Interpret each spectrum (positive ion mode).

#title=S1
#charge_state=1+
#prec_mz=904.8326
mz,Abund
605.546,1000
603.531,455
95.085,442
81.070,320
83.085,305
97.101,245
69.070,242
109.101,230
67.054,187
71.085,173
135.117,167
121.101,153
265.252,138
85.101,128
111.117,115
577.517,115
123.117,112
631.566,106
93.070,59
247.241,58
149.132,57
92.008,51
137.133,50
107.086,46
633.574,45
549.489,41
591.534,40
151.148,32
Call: Lipid: TG 54:2 (C57H106O6, [M+NH4]+). Eluted at 1617 s. Collision energy 30.
Annotated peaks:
67.054 C5H7+
69.070 C5H9+
71.085 C5H11+
81.070 C6H9+
83.085 C6H11+
85.101 C6H13+
93.070 C7H9+
95.085 C7H11+
97.101 C7H13+
107.086 C8H11+
109.101 C8H13+
111.117 C8H15+
121.101 C9H13+
123.117 C9H15+
135.117 C10H15+
137.133 C10H17+
149.132 C11H17+
247.241 C18H31+
265.252 C18H33O+
577.517 C37H69O4+
591.534 C38H71O4+
631.566 C41H75O4+

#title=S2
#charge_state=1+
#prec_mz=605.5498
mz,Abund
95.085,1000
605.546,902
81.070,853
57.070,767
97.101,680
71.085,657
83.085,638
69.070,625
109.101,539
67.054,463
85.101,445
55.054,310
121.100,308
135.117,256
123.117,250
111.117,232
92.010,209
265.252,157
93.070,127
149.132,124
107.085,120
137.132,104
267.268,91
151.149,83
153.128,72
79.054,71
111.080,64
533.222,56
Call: Ion formula C39H73O4+; adduct and structure open. Class: Glycerolipids. Eluted at 1622 s. Collision energy 30.
Annotated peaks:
55.054 C4H7+
57.070 C4H9+
67.054 C5H7+
69.070 C5H9+
71.085 C5H11+
79.054 C6H7+
81.070 C6H9+
83.085 C6H11+
85.101 C6H13+
93.070 C7H9+
95.085 C7H11+
97.101 C7H13+
107.085 C8H11+
109.101 C8H13+
111.080 C7H11O+
111.117 C8H15+
121.100 C9H13+
123.117 C9H15+
135.117 C10H15+
137.132 C10H17+
149.132 C11H17+
151.149 C11H19+
265.252 C18H33O+
267.268 C18H35O+
605.546 precursor

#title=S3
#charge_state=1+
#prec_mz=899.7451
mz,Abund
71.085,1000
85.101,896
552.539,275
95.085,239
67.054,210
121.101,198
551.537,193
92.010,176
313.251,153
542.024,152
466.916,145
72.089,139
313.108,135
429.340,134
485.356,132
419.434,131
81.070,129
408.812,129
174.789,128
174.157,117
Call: Ion formula probably C55H104KO6+. Eluted at 1622 s. Collision energy 30.
Annotated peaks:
67.054 C5H7+
71.085 C5H11+
81.070 C6H9+
85.101 C6H13+
95.085 C7H11+
121.101 C9H13+
313.251 C22H33O+
551.537 C36H71O3+

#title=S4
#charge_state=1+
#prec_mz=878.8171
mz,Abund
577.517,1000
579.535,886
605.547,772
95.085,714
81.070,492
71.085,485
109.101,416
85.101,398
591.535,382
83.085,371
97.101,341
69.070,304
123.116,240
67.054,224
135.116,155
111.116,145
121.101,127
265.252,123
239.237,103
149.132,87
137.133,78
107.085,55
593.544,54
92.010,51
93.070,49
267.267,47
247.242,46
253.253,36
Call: Level 3: TG 52:1 | C55H104O6 | [M+NH4]+. Eluted at 1623 s. Collision energy 30.
Annotated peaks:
67.054 C5H7+
69.070 C5H9+
71.085 C5H11+
81.070 C6H9+
83.085 C6H11+
85.101 C6H13+
93.070 C7H9+
95.085 C7H11+
97.101 C7H13+
107.085 C8H11+
109.101 C8H13+
111.116 C8H15+
121.101 C9H13+
123.116 C9H15+
135.116 C10H15+
137.133 C10H17+
149.132 C11H17+
239.237 C16H31O+
247.242 C18H31+
265.252 C18H33O+
267.267 C18H35O+
577.517 C37H69O4+
591.535 C38H71O4+
605.547 C39H73O4+

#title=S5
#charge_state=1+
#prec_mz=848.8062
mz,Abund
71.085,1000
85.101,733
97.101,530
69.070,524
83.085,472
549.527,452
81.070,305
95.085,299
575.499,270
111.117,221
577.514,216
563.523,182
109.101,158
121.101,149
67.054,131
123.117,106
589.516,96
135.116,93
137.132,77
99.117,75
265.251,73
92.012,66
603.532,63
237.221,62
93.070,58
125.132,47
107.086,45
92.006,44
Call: Ion formula C54H106NO5+; adduct and structure open. Another ion of the same compound would help confirm this. Eluted at 1624 s. Collision energy 30.
Annotated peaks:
67.054 C5H7+
69.070 C5H9+
71.085 C5H11+
81.070 C6H9+
83.085 C6H11+
85.101 C6H13+
93.070 C7H9+
95.085 C7H11+
97.101 C7H13+
99.117 C7H15+
107.086 C8H11+
109.101 C8H13+
111.117 C8H15+
121.101 C9H13+
123.117 C9H15+
125.132 C9H17+
135.116 C10H15+
137.132 C10H17+
237.221 C16H29O+
265.251 C18H33O+

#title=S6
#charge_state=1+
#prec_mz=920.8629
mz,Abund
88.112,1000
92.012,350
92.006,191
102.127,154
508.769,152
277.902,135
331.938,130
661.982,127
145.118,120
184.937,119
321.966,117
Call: Ion formula C58H114NO6+; adduct and structure open. Class: Glycerolipids. Eluted at 1624 s. Collision energy 30.

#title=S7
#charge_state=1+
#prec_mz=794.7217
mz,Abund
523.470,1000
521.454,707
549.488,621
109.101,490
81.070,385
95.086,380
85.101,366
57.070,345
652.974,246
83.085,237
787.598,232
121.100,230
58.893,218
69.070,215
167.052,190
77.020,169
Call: [M+NH4]+ of TG 46:1, C49H92O6 (rule-based lipid annotation). Eluted at 1624 s. Collision energy 30.
Annotated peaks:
57.070 C4H9+
69.070 C5H9+
81.070 C6H9+
83.085 C6H11+
85.101 C6H13+
95.086 C7H11+
109.101 C8H13+
121.100 C9H13+
521.454 C33H61O4+
523.470 C33H63O4+
549.488 C35H65O4+

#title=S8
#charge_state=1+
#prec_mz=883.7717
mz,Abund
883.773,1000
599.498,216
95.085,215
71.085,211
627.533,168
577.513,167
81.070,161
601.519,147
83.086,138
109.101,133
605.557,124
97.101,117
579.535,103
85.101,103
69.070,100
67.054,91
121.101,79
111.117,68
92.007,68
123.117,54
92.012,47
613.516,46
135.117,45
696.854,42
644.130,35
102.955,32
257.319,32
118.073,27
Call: Ion C55H104NaO6+, likely [M+Na]+ of C55H104O6; structure open. Class: Glycerolipids. Eluted at 1625 s. Collision energy 30.
Annotated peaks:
67.054 C5H7+
69.070 C5H9+
71.085 C5H11+
81.070 C6H9+
83.086 C6H11+
85.101 C6H13+
95.085 C7H11+
97.101 C7H13+
109.101 C8H13+
111.117 C8H15+
121.101 C9H13+
123.117 C9H15+
135.117 C10H15+
579.535 C37H71O4+
599.498 C37H68NaO4+
601.519 C39H69O4+
613.516 C38H70NaO4+
627.533 C39H72NaO4+
883.773 precursor

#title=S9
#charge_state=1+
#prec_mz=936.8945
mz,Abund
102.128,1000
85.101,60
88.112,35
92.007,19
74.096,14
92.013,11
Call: Ion formula C59H118NO6+; adduct and structure open. Class: Glycerolipids. Eluted at 1633 s. Collision energy 30.
Annotated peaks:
85.101 C6H13+

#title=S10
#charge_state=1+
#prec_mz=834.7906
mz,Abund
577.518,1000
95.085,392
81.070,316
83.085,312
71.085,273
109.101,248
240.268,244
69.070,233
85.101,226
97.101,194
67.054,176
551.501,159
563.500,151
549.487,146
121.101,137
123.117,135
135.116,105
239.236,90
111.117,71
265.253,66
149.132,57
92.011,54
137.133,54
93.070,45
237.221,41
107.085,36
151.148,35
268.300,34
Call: Ion formula C53H104NO5+; adduct and structure open. Class: Glycerolipids. Eluted at 1634 s. Collision energy 30.
Annotated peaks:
67.054 C5H7+
69.070 C5H9+
71.085 C5H11+
81.070 C6H9+
83.085 C6H11+
85.101 C6H13+
93.070 C7H9+
95.085 C7H11+
97.101 C7H13+
109.101 C8H13+
111.117 C8H15+
121.101 C9H13+
123.117 C9H15+
135.116 C10H15+
137.133 C10H17+
149.132 C11H17+
237.221 C16H29O+
239.236 C16H31O+
240.268 C16H34N+
549.487 C35H65O4+
551.501 C35H67O4+
577.518 C37H69O4+

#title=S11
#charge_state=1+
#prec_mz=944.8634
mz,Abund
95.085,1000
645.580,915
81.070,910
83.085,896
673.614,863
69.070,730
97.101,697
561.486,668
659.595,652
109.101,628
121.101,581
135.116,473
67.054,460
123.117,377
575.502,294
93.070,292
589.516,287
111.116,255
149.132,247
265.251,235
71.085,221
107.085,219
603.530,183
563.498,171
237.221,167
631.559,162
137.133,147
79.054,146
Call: Level 3: TG 57:3 | C60H110O6 | [M+NH4]+. Eluted at 1636 s. Collision energy 30.
Annotated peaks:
67.054 C5H7+
69.070 C5H9+
71.085 C5H11+
79.054 C6H7+
81.070 C6H9+
83.085 C6H11+
93.070 C7H9+
95.085 C7H11+
97.101 C7H13+
107.085 C8H11+
109.101 C8H13+
111.116 C8H15+
121.101 C9H13+
123.117 C9H15+
135.116 C10H15+
137.133 C10H17+
149.132 C11H17+
237.221 C16H29O+
265.251 C18H33O+
561.486 C36H65O4+
575.502 C37H67O4+
589.516 C38H69O4+
645.580 C42H77O4+
659.595 C43H79O4+
673.614 C44H81O4+

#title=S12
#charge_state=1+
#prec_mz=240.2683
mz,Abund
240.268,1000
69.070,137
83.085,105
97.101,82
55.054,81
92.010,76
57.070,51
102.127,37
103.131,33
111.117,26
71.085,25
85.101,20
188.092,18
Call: Ion formula C16H34N+; adduct and structure open. Eluted at 1636 s. Collision energy 30.
Annotated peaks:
55.054 C4H7+
57.070 C4H9+
69.070 C5H9+
71.085 C5H11+
83.085 C6H11+
85.101 C6H13+
97.101 C7H13+
102.127 C6H16N+
111.117 C8H15+
240.268 precursor

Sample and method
Sample origin: Mus musculus
MS platform: Thermo Q Exactive Orbitrap
Sample: material: differentiated adipocytes (cultured cells); time: 96 h; strain: 3T3-L1; genotype: wild type; treatment: odd-chain fatty acid mix (FA 15:0, FA 17:0); dose: 100 uM
Study: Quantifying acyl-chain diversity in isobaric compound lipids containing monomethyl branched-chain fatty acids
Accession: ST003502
